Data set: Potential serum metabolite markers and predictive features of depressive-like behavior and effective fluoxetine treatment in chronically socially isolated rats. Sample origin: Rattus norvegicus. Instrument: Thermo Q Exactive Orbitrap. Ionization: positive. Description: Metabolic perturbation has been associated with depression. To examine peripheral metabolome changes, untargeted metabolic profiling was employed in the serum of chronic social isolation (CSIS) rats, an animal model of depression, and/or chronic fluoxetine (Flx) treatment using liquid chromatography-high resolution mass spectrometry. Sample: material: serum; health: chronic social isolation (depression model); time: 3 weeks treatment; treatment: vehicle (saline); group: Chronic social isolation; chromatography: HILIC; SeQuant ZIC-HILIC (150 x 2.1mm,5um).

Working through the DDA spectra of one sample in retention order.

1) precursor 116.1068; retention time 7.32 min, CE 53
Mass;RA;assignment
58.0656;100;C3H8N+ loss of C3H6O
59.0625;10;
59.0690;71;
71.8867;10;
72.0447;9;C3H6NO+ loss of C3H8
81.9875;7;
82.9525;9;
Composition C6H14NO+; not identified further.

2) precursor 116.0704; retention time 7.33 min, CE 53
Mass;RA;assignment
58.0656;100;C3H8N+ loss of C2H2O2
70.0654;8;C4H8N+ loss of CH2O2
71.0130;3;
99.0807;6;
Ion C5H10NO2+, likely [M+H]+ of C5H9NO2; structure open.

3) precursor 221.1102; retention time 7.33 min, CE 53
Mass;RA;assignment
63.9445;4;
71.9906;19;C2H2NS+
73.0110;11;C3H5S+
83.0798;4;
85.8758;5;
90.0374;31;C3H8NS+
91.9517;5;
105.0701;13;C8H9+
106.0655;6;C7H8N+
120.0811;7;C8H10N+
121.0888;4;C8H11N+•
164.0541;8;C9H10NS+ loss of C3H7N
221.1116;100;C12H17N2S+ precursor
Xylazine, Cc1cccc(C)c1NC1=NCCCS1 or a close isomer (C12H16N2S, [M+H]+). Likely class: Benzene and substituted derivatives.
Structure candidates for C12H16N2S [M+H]+, most likely first: Xylazine, Cc1cccc(C)c1NC1=NCCCS1: 0.47 | not listed: 0.53
